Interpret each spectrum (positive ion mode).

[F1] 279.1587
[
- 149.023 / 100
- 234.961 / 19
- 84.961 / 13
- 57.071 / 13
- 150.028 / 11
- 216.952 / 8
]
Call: Ion C16H23O4+, likely [M+H]+ of C16H22O4; structure open. Class: Benzene and substituted derivatives. Estimated probability 1.00. Elutes at 2.0 min.
Ranked candidates for C16H22O4 [M+H]+: Dibutyl phthalate, CCCCOC(=O)c1ccccc1C(=O)OCCCC 0.30; Diisobutyl phthalate, CC(C)COC(=O)c1ccccc1C(=O)OCC(C)C 0.15; MEHP, CCCCC(CC)COC(=O)c1ccccc1C(=O)O 0.03; something else 0.52
Peaks: 57.071 C4H9+; 149.023 C8H5O3+ loss of C8H18O

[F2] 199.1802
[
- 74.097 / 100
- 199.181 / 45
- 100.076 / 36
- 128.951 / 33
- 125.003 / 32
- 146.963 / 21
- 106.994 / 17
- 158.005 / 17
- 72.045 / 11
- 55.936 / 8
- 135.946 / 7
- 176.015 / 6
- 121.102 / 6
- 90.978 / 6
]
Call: Ion C11H23N2O+, likely [M+H]+ of C11H22N2O; structure open. Estimated probability 0.91. Elutes at 2.1 min.
Ranked candidates for C11H22N2O [M+H]+: 3-cyclohexyl-1,1-diethylurea, CCN(CC)C(=O)NC1CCCCC1 0.36; something else 0.64
Peaks: 72.045 C3H6NO+ loss of C8H17N; 74.097 C4H12N+ loss of C7H11NO; 100.076 C5H10NO+ loss of C6H13N; 121.102 C9H13+ loss of C2H10N2O; 199.181 precursor

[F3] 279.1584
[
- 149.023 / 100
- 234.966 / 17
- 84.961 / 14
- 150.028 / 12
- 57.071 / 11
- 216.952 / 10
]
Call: Ion C16H23O4+, likely [M+H]+ of C16H22O4; structure open. Class: Benzene and substituted derivatives. Estimated probability 1.00. Elutes at 2.4 min.
Ranked candidates for C16H22O4 [M+H]+: Dibutyl phthalate, CCCCOC(=O)c1ccccc1C(=O)OCCCC 0.30; Diisobutyl phthalate, CC(C)COC(=O)c1ccccc1C(=O)OCC(C)C 0.15; MEHP, CCCCC(CC)COC(=O)c1ccccc1C(=O)O 0.03; something else 0.52
Peaks: 57.071 C4H9+; 149.023 C8H5O3+ loss of C8H18O

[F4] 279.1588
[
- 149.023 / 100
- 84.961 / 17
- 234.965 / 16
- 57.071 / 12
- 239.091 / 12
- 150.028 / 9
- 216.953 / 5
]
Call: Ion C16H23O4+, likely [M+H]+ of C16H22O4; structure open. Class: Benzene and substituted derivatives. Estimated probability 1.00. Elutes at 2.6 min.
Ranked candidates for C16H22O4 [M+H]+: Dibutyl phthalate, CCCCOC(=O)c1ccccc1C(=O)OCCCC 0.30; Diisobutyl phthalate, CC(C)COC(=O)c1ccccc1C(=O)OCC(C)C 0.15; MEHP, CCCCC(CC)COC(=O)c1ccccc1C(=O)O 0.03; something else 0.52
Peaks: 57.071 C4H9+; 149.023 C8H5O3+ loss of C8H18O

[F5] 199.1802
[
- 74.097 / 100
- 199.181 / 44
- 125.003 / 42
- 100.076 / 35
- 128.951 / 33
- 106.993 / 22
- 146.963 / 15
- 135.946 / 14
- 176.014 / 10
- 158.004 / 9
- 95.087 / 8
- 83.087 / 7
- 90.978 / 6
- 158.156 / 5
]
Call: Ion C11H23N2O+, likely [M+H]+ of C11H22N2O; structure open. Class: Organic carbonic acids and derivatives. Estimated probability 0.92. Elutes at 2.7 min.
Ranked candidates for C11H22N2O [M+H]+: 3-cyclohexyl-1,1-diethylurea, CCN(CC)C(=O)NC1CCCCC1 0.36; something else 0.64
Peaks: 74.097 C4H12N+ loss of C7H11NO; 83.087 C6H11+ loss of C5H12N2O; 95.087 C7H11+ loss of C4H12N2O; 100.076 C5H10NO+ loss of C6H13N; 199.181 precursor

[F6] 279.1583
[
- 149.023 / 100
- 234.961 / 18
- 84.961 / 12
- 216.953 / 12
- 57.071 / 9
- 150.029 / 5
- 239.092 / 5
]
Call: Ion C16H23O4+, likely [M+H]+ of C16H22O4; structure open. Estimated probability 1.00. Elutes at 2.8 min.
Ranked candidates for C16H22O4 [M+H]+: Dibutyl phthalate, CCCCOC(=O)c1ccccc1C(=O)OCCCC 0.30; Diisobutyl phthalate, CC(C)COC(=O)c1ccccc1C(=O)OCC(C)C 0.15; MEHP, CCCCC(CC)COC(=O)c1ccccc1C(=O)O 0.03; something else 0.52
Peaks: 57.071 C4H9+; 149.023 C8H5O3+ loss of C8H18O

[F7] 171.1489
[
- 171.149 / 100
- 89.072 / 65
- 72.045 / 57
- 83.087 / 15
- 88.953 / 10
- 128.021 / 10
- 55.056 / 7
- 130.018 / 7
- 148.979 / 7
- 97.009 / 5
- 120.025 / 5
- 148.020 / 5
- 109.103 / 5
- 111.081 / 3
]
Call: Ion C9H19N2O+, likely [M+H]+ of C9H18N2O; structure open. Estimated probability 0.90. Elutes at 2.9 min.
Ranked candidates for C9H18N2O [M+H]+: 3-Cyclohexyl-1,1-dimethylurea, CN(C)C(=O)NC1CCCCC1 0.48; something else 0.52
Peaks: 55.056 C4H7+ loss of C5H12N2O; 72.045 C3H6NO+ loss of C6H13N; 83.087 C6H11+ loss of C3H8N2O; 89.072 C3H9N2O+ loss of C6H10; 109.103 C8H13+ loss of CH6N2O; 111.081 C7H11O+ loss of C2H8N2; 171.149 precursor

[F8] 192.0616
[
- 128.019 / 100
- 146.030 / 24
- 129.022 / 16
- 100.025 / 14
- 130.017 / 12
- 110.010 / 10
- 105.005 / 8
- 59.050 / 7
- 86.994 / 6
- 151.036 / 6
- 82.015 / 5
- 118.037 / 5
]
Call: Unassigned. Elutes at 3.0 min.

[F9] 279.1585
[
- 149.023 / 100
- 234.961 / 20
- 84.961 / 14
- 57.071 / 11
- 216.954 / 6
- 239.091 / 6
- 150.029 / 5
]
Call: Ion C16H23O4+, likely [M+H]+ of C16H22O4; structure open. Estimated probability 1.00. Elutes at 3.0 min.
Ranked candidates for C16H22O4 [M+H]+: Dibutyl phthalate, CCCCOC(=O)c1ccccc1C(=O)OCCCC 0.30; Diisobutyl phthalate, CC(C)COC(=O)c1ccccc1C(=O)OCC(C)C 0.15; MEHP, CCCCC(CC)COC(=O)c1ccccc1C(=O)O 0.03; something else 0.52
Peaks: 57.071 C4H9+; 149.023 C8H5O3+ loss of C8H18O

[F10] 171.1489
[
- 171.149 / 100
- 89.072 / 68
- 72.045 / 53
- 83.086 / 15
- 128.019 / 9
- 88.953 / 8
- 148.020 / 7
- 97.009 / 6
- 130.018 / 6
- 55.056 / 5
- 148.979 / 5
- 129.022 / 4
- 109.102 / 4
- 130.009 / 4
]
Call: Ion C9H19N2O+, likely [M+H]+ of C9H18N2O; structure open. Estimated probability 0.91. Elutes at 3.1 min.
Ranked candidates for C9H18N2O [M+H]+: 3-Cyclohexyl-1,1-dimethylurea, CN(C)C(=O)NC1CCCCC1 0.49; something else 0.51
Peaks: 55.056 C4H7+ loss of C5H12N2O; 72.045 C3H6NO+ loss of C6H13N; 83.086 C6H11+ loss of C3H8N2O; 89.072 C3H9N2O+ loss of C6H10; 109.102 C8H13+ loss of CH6N2O; 171.149 precursor

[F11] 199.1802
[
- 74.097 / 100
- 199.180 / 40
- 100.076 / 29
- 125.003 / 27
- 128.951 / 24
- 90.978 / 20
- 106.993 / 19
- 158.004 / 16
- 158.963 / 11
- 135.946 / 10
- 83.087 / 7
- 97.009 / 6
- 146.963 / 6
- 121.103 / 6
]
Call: Ion C11H23N2O+, likely [M+H]+ of C11H22N2O; structure open. Class: Organic carbonic acids and derivatives. Estimated probability 0.91. Elutes at 3.4 min.
Ranked candidates for C11H22N2O [M+H]+: 3-cyclohexyl-1,1-diethylurea, CCN(CC)C(=O)NC1CCCCC1 0.36; something else 0.64
Peaks: 74.097 C4H12N+ loss of C7H11NO; 83.087 C6H11+ loss of C5H12N2O; 100.076 C5H10NO+ loss of C6H13N; 121.103 C9H13+ loss of C2H10N2O; 199.180 precursor

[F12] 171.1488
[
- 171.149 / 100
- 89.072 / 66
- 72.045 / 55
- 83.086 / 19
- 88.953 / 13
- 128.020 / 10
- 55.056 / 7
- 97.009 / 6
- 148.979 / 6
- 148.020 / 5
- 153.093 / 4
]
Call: Ion C9H19N2O+, likely [M+H]+ of C9H18N2O; structure open. Estimated probability 0.91. Elutes at 3.5 min.
Ranked candidates for C9H18N2O [M+H]+: 3-Cyclohexyl-1,1-dimethylurea, CN(C)C(=O)NC1CCCCC1 0.49; something else 0.51
Peaks: 55.056 C4H7+ loss of C5H12N2O; 72.045 C3H6NO+ loss of C6H13N; 83.086 C6H11+ loss of C3H8N2O; 89.072 C3H9N2O+ loss of C6H10; 171.149 precursor

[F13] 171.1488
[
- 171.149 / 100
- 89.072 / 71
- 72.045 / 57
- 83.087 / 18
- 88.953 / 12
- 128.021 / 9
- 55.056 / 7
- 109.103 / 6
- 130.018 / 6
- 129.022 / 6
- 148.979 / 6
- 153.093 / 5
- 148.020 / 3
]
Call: Ion C9H19N2O+, likely [M+H]+ of C9H18N2O; structure open. Estimated probability 0.90. Elutes at 3.6 min.
Ranked candidates for C9H18N2O [M+H]+: 3-Cyclohexyl-1,1-dimethylurea, CN(C)C(=O)NC1CCCCC1 0.49; something else 0.51
Peaks: 55.056 C4H7+ loss of C5H12N2O; 72.045 C3H6NO+ loss of C6H13N; 83.087 C6H11+ loss of C3H8N2O; 89.072 C3H9N2O+ loss of C6H10; 109.103 C8H13+ loss of CH6N2O; 171.149 precursor

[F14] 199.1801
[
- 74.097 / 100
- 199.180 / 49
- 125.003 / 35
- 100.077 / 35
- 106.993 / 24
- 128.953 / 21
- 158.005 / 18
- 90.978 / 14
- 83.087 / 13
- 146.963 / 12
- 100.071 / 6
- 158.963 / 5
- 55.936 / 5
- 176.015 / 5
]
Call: Ion C11H23N2O+, likely [M+H]+ of C11H22N2O; structure open. Class: Organic carbonic acids and derivatives. Estimated probability 0.92. Elutes at 3.7 min.
Ranked candidates for C11H22N2O [M+H]+: 3-cyclohexyl-1,1-diethylurea, CCN(CC)C(=O)NC1CCCCC1 0.36; something else 0.64
Peaks: 74.097 C4H12N+ loss of C7H11NO; 83.087 C6H11+ loss of C5H12N2O; 100.077 C5H10NO+ loss of C6H13N; 199.180 precursor

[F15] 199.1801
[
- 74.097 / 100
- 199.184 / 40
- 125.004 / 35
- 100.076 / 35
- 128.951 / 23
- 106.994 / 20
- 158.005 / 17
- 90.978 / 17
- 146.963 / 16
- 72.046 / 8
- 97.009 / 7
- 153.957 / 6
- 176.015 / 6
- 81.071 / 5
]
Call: Ion C11H23N2O+, likely [M+H]+ of C11H22N2O; structure open. Estimated probability 0.92. Elutes at 3.9 min.
Ranked candidates for C11H22N2O [M+H]+: 3-cyclohexyl-1,1-diethylurea, CCN(CC)C(=O)NC1CCCCC1 0.36; something else 0.64
Peaks: 72.046 C3H6NO+ loss of C8H17N; 74.097 C4H12N+ loss of C7H11NO; 81.071 C6H9+ loss of C5H14N2O; 100.076 C5H10NO+ loss of C6H13N; 199.184 precursor

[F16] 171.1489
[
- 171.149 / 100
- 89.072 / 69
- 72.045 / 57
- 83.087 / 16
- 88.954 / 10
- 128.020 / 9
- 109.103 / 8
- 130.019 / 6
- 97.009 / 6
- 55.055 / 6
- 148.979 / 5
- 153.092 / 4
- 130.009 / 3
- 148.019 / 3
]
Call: Ion C9H19N2O+, likely [M+H]+ of C9H18N2O; structure open. Estimated probability 0.90. Elutes at 4.0 min.
Ranked candidates for C9H18N2O [M+H]+: 3-Cyclohexyl-1,1-dimethylurea, CN(C)C(=O)NC1CCCCC1 0.49; something else 0.51
Peaks: 55.055 C4H7+ loss of C5H12N2O; 72.045 C3H6NO+ loss of C6H13N; 83.087 C6H11+ loss of C3H8N2O; 89.072 C3H9N2O+ loss of C6H10; 109.103 C8H13+ loss of CH6N2O; 171.149 precursor

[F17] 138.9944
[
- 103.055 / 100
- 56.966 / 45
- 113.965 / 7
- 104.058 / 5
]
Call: Not annotated. Elutes at 4.1 min.

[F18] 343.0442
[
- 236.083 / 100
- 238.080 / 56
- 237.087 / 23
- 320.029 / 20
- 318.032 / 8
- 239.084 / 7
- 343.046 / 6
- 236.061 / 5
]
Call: Not annotated. Elutes at 4.2 min.

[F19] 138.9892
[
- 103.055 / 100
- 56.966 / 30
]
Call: No confident match or formula. Elutes at 4.2 min.

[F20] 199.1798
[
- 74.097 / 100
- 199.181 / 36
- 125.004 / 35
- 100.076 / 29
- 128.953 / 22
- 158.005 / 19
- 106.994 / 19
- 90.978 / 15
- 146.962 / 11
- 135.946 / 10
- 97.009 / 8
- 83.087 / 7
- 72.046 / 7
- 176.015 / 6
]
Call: Ion C11H23N2O+, likely [M+H]+ of C11H22N2O; structure open. Estimated probability 0.92. Elutes at 4.2 min.
Ranked candidates for C11H22N2O [M+H]+: 3-cyclohexyl-1,1-diethylurea, CCN(CC)C(=O)NC1CCCCC1 0.36; something else 0.64
Peaks: 72.046 C3H6NO+ loss of C8H17N; 74.097 C4H12N+ loss of C7H11NO; 83.087 C6H11+ loss of C5H12N2O; 100.076 C5H10NO+ loss of C6H13N; 199.181 precursor

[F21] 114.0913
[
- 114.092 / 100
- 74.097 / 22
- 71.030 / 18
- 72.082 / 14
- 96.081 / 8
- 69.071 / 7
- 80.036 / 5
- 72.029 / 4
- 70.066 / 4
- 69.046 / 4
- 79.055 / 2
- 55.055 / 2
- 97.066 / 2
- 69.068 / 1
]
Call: Ion C6H12NO+, likely [M+H]+ of C6H11NO; structure open. Estimated probability 0.97. Elutes at 4.3 min.
Ranked candidates for C6H11NO [M+H]+: Caprolactam, OC1=NCCCCC1 0.39; azepan-4-one, O=C1CCCNCC1 0.03; 2-Acetylpyrrolidine, CC(=O)C1CCCN1 0.03; something else 0.55
Peaks: 55.055 C4H7+ loss of C2H5NO; 69.071 C5H9+ loss of CH3NO; 70.066 C4H8N+ loss of C2H4O; 72.082 C4H10N+ loss of C2H2O; 79.055 C6H7+ loss of H2O + NH3; 96.081 C6H10N+ loss of H2O; 97.066 C6H9O+ loss of NH3; 114.092 precursor

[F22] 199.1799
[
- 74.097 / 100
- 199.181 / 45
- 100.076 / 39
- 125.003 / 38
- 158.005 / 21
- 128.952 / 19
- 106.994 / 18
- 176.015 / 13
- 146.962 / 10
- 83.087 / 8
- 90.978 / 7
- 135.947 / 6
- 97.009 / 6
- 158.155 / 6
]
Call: Ion C11H23N2O+, likely [M+H]+ of C11H22N2O; structure open. Class: Organic carbonic acids and derivatives. Estimated probability 0.92. Elutes at 4.4 min.
Ranked candidates for C11H22N2O [M+H]+: 3-cyclohexyl-1,1-diethylurea, CCN(CC)C(=O)NC1CCCCC1 0.36; something else 0.64
Peaks: 74.097 C4H12N+ loss of C7H11NO; 83.087 C6H11+ loss of C5H12N2O; 100.076 C5H10NO+ loss of C6H13N; 158.155 C9H20NO+ loss of C2H3N; 199.181 precursor

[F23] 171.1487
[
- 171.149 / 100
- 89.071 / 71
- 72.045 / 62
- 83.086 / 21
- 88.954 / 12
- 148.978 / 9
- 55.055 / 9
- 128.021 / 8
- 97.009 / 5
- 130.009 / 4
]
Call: Ion C9H19N2O+, likely [M+H]+ of C9H18N2O; structure open. Estimated probability 0.91. Elutes at 4.5 min.
Ranked candidates for C9H18N2O [M+H]+: 3-Cyclohexyl-1,1-dimethylurea, CN(C)C(=O)NC1CCCCC1 0.49; something else 0.51
Peaks: 55.055 C4H7+ loss of C5H12N2O; 72.045 C3H6NO+ loss of C6H13N; 83.086 C6H11+ loss of C3H8N2O; 89.071 C3H9N2O+ loss of C6H10; 171.149 precursor

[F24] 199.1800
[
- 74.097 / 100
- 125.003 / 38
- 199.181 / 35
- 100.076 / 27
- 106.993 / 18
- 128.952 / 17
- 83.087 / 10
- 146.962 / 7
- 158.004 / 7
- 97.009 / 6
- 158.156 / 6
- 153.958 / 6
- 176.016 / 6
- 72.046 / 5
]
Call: Ion C11H23N2O+, likely [M+H]+ of C11H22N2O; structure open. Class: Organic carbonic acids and derivatives. Estimated probability 0.92. Elutes at 4.6 min.
Ranked candidates for C11H22N2O [M+H]+: 3-cyclohexyl-1,1-diethylurea, CCN(CC)C(=O)NC1CCCCC1 0.36; something else 0.64
Peaks: 72.046 C3H6NO+ loss of C8H17N; 74.097 C4H12N+ loss of C7H11NO; 83.087 C6H11+ loss of C5H12N2O; 100.076 C5H10NO+ loss of C6H13N; 158.156 C9H20NO+ loss of C2H3N; 199.181 precursor

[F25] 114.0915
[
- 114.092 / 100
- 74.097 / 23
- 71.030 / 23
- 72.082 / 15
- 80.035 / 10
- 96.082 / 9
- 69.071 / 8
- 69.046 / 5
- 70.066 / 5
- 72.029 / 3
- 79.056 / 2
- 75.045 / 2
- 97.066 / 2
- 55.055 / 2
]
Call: Ion C6H12NO+, likely [M+H]+ of C6H11NO; structure open. Estimated probability 0.98. Elutes at 4.6 min.
Ranked candidates for C6H11NO [M+H]+: Caprolactam, OC1=NCCCCC1 0.39; azepan-4-one, O=C1CCCNCC1 0.03; 2-Acetylpyrrolidine, CC(=O)C1CCCN1 0.03; something else 0.55
Peaks: 55.055 C4H7+ loss of C2H5NO; 69.071 C5H9+ loss of CH3NO; 70.066 C4H8N+ loss of C2H4O; 72.082 C4H10N+ loss of C2H2O; 79.056 C6H7+ loss of H2O + NH3; 96.082 C6H10N+ loss of H2O; 97.066 C6H9O+ loss of NH3; 114.092 precursor

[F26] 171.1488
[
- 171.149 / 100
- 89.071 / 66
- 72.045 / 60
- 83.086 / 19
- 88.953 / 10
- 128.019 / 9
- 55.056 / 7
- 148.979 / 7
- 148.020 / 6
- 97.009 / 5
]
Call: Ion C9H19N2O+, likely [M+H]+ of C9H18N2O; structure open. Estimated probability 0.91. Elutes at 4.9 min.
Ranked candidates for C9H18N2O [M+H]+: 3-Cyclohexyl-1,1-dimethylurea, CN(C)C(=O)NC1CCCCC1 0.49; something else 0.51
Peaks: 55.056 C4H7+ loss of C5H12N2O; 72.045 C3H6NO+ loss of C6H13N; 83.086 C6H11+ loss of C3H8N2O; 89.071 C3H9N2O+ loss of C6H10; 171.149 precursor

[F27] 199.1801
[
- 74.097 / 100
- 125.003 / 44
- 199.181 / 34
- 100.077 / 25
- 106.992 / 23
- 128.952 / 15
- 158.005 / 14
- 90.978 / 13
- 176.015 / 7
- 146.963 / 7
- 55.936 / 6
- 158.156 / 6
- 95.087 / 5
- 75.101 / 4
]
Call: Ion C11H23N2O+, likely [M+H]+ of C11H22N2O; structure open. Class: Organic carbonic acids and derivatives. Estimated probability 0.92. Elutes at 4.9 min.
Ranked candidates for C11H22N2O [M+H]+: 3-cyclohexyl-1,1-diethylurea, CCN(CC)C(=O)NC1CCCCC1 0.36; something else 0.64
Peaks: 74.097 C4H12N+ loss of C7H11NO; 95.087 C7H11+ loss of C4H12N2O; 100.077 C5H10NO+ loss of C6H13N; 158.156 C9H20NO+ loss of C2H3N; 199.181 precursor

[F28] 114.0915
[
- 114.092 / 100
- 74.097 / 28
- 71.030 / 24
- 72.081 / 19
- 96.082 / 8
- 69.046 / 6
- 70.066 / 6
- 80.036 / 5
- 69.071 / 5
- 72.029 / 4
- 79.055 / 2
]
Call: Ion C6H12NO+, likely [M+H]+ of C6H11NO; structure open. Estimated probability 0.98. Elutes at 5.0 min.
Ranked candidates for C6H11NO [M+H]+: Caprolactam, OC1=NCCCCC1 0.39; azepan-4-one, O=C1CCCNCC1 0.03; 2-Acetylpyrrolidine, CC(=O)C1CCCN1 0.03; something else 0.55
Peaks: 69.071 C5H9+ loss of CH3NO; 70.066 C4H8N+ loss of C2H4O; 72.081 C4H10N+ loss of C2H2O; 79.055 C6H7+ loss of H2O + NH3; 96.082 C6H10N+ loss of H2O; 114.092 precursor

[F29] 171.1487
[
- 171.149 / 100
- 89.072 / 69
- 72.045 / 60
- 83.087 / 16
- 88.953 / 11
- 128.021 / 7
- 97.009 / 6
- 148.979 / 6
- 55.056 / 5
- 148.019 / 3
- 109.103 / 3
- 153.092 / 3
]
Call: Ion C9H19N2O+, likely [M+H]+ of C9H18N2O; structure open. Estimated probability 0.91. Elutes at 5.0 min.
Ranked candidates for C9H18N2O [M+H]+: 3-Cyclohexyl-1,1-dimethylurea, CN(C)C(=O)NC1CCCCC1 0.49; something else 0.51
Peaks: 55.056 C4H7+ loss of C5H12N2O; 72.045 C3H6NO+ loss of C6H13N; 83.087 C6H11+ loss of C3H8N2O; 89.072 C3H9N2O+ loss of C6H10; 109.103 C8H13+ loss of CH6N2O; 171.149 precursor

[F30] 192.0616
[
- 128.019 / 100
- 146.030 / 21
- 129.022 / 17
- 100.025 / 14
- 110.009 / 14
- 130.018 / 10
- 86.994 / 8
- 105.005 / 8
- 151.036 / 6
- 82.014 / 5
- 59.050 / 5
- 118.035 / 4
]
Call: Unknown. Elutes at 5.1 min.

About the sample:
Species named by the depositors: Law enforcement seizures, Powder
Material: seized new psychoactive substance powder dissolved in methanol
Extract: methanol
Study: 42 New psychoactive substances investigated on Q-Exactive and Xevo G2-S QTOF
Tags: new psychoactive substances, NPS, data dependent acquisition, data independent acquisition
